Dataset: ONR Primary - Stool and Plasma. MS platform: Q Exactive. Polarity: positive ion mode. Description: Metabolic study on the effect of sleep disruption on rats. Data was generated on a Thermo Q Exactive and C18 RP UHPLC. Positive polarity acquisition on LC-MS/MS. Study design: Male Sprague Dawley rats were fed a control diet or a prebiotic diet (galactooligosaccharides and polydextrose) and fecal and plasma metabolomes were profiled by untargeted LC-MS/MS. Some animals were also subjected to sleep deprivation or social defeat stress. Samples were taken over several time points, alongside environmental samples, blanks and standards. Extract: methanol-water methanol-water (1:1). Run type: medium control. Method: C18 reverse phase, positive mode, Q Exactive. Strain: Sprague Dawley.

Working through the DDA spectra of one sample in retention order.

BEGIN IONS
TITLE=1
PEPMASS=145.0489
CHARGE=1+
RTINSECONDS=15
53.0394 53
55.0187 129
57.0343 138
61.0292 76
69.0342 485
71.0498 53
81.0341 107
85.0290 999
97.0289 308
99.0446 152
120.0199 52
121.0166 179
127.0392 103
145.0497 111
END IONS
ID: The ion is C6H9O4+. Confidence 1.00.
Peak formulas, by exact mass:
- 53.0394 C4H5+
- 55.0187 C3H3O+
- 57.0343 C3H5O+
- 61.0292 C2H5O2+
- 69.0342 C4H5O+
- 71.0498 C4H7O+
- 81.0341 C5H5O+
- 85.0290 C4H5O2+
- 97.0289 C5H5O2+
- 99.0446 C5H7O2+
- 127.0392 C6H7O3+
- 145.0497 C6H9O4+ precursor

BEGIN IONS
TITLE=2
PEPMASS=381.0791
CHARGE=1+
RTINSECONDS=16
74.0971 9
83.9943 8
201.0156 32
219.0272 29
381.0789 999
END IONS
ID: The ion is C15H18NaO10+. Confidence 0.93.
Peak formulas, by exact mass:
- 201.0156 C9H6NaO4+
- 219.0272 C9H8NaO5+
- 381.0789 C15H18NaO10+ precursor

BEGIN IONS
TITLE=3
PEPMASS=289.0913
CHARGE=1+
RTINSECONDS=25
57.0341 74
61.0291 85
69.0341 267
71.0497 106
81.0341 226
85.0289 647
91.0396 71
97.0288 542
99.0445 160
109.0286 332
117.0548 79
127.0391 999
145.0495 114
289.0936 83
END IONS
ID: The ion is C12H17O8+. Confidence 1.00.
Peak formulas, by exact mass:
- 57.0341 C3H5O+
- 61.0291 C2H5O2+
- 69.0341 C4H5O+
- 71.0497 C4H7O+
- 81.0341 C5H5O+
- 85.0289 C4H5O2+
- 91.0396 C3H7O3+
- 97.0288 C5H5O2+
- 99.0445 C5H7O2+
- 109.0286 C6H5O2+
- 117.0548 C5H9O3+
- 127.0391 C6H7O3+
- 145.0495 C6H9O4+
- 289.0936 C12H17O8+ precursor

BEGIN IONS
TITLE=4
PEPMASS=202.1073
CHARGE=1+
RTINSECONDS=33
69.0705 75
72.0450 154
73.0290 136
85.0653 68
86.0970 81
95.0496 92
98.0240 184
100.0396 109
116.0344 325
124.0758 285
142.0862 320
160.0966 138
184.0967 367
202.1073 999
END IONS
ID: The ion is C9H16NO4+. Likely class: Organooxygen compounds. Confidence 1.00.
Peak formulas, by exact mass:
- 69.0705 C5H9+
- 72.0450 C3H6NO+
- 73.0290 C3H5O2+
- 85.0653 C5H9O+
- 86.0970 C5H12N+
- 95.0496 C6H7O+
- 98.0240 C4H4NO2+
- 100.0396 C4H6NO2+
- 116.0344 C4H6NO3+
- 124.0758 C7H10NO+
- 142.0862 C7H12NO2+
- 160.0966 C7H14NO3+
- 184.0967 C9H14NO3+
- 202.1073 C9H16NO4+ precursor

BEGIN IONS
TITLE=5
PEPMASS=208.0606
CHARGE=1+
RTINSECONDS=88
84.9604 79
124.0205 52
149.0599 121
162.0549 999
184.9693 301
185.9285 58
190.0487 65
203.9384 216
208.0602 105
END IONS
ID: Likely formula C10H9NO4 ([M+H]+, ion C10H10NO4+). Confidence 0.93.
Peak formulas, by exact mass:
- 149.0599 C9H9O2+
- 162.0549 C9H8NO2+
- 208.0602 C10H10NO4+ precursor

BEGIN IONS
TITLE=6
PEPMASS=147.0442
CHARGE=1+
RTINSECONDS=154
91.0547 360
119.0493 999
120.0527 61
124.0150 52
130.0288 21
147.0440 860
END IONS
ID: The ion is C9H7O2+. Confidence 1.00.
Peak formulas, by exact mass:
- 91.0547 C7H7+
- 119.0493 C8H7O+
- 147.0440 C9H7O2+ precursor

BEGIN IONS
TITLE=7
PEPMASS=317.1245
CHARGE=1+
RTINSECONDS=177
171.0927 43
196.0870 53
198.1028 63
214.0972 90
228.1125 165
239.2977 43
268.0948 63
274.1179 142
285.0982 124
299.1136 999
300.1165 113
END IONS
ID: Likely formula C15H16N4O4 ([M+H]+, ion C15H17N4O4+). Likely class: Pteridines and derivatives. Confidence 0.95.
Peak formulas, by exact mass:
- 171.0927 C11H11N2+
- 196.0870 C12H10N3+
- 198.1028 C12H12N3+
- 214.0972 C12H12N3O+
- 285.0982 C14H13N4O3+
- 299.1136 C15H15N4O3+

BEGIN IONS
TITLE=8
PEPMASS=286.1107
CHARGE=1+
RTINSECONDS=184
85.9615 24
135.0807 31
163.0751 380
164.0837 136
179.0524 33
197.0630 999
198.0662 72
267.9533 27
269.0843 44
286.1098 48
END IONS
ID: Formula only (level 4): C13H19NO4S, [M+H]+.
Peak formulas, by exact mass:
- 163.0751 C10H11O2+
- 164.0837 C10H12O2+•
- 197.0630 C10H13O2S+
- 269.0843 C13H17O4S+
- 286.1098 C13H20NO4S+ precursor

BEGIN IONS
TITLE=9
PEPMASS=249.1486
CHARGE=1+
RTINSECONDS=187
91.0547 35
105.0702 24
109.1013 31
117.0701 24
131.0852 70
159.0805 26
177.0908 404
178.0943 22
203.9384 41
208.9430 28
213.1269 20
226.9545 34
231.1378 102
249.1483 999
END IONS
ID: The ion is C15H21O3+. Confidence 1.00.
Peak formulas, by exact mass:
- 91.0547 C7H7+
- 105.0702 C8H9+
- 109.1013 C8H13+
- 117.0701 C9H9+
- 131.0852 C10H11+
- 159.0805 C11H11O+
- 177.0908 C11H13O2+
- 213.1269 C15H17O+
- 231.1378 C15H19O2+
- 249.1483 C15H21O3+ precursor

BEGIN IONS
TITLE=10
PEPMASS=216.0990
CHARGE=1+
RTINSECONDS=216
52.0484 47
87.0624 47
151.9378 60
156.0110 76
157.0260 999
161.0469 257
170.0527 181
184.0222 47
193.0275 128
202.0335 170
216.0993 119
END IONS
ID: The ion is C11H15NNaO2+. Another ion of the same compound would help confirm this. Confidence 0.95.
Peak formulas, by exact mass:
- 157.0260 C8H6NaO2+
- 216.0993 C11H15NNaO2+ precursor

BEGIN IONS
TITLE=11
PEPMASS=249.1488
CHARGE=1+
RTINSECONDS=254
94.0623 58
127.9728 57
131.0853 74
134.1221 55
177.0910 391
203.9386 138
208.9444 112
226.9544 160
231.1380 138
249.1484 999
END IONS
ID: The ion is C15H21O3+. Confidence 0.98.
Peak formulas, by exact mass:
- 131.0853 C10H11+
- 177.0910 C11H13O2+
- 231.1380 C15H19O2+
- 249.1484 C15H21O3+ precursor

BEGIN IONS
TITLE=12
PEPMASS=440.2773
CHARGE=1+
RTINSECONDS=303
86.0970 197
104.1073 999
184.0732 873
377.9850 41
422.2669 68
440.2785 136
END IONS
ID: [M+H]+ of LPC 12:0, C20H42NO7P (rule-based lipid annotation).
Peak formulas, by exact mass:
- 86.0970 C5H12N+
- 104.1073 C5H14NO+
- 184.0732 C5H15NO4P+
- 422.2669 C20H41NO6P+
- 440.2785 C20H43NO7P+ precursor

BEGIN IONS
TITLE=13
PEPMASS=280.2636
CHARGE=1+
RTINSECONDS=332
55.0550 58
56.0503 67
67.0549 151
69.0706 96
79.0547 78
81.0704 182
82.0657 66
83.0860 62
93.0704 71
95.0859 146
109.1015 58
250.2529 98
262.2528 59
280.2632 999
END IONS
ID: The ion is C18H34NO+. Confidence 0.99.
Peak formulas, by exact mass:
- 55.0550 C4H7+
- 56.0503 C3H6N+
- 67.0549 C5H7+
- 69.0706 C5H9+
- 79.0547 C6H7+
- 81.0704 C6H9+
- 82.0657 C5H8N+
- 83.0860 C6H11+
- 93.0704 C7H9+
- 95.0859 C7H11+
- 109.1015 C8H13+
- 250.2529 C17H32N+
- 262.2528 C18H32N+
- 280.2632 C18H34NO+ precursor

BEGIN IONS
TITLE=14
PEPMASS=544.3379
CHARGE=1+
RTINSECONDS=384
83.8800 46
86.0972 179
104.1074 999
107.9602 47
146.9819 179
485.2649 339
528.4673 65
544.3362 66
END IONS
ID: Likely formula C26H52NO7P ([M+Na]+, ion C26H52NNaO7P+). Likely class: Glycerophospholipids. Confidence 0.98.
Peak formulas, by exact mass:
- 86.0972 C5H12N+
- 104.1074 C5H14NO+
- 146.9819 C2H5NaO4P+
- 485.2649 C23H43NaO7P+
- 544.3362 C26H52NNaO7P+ precursor
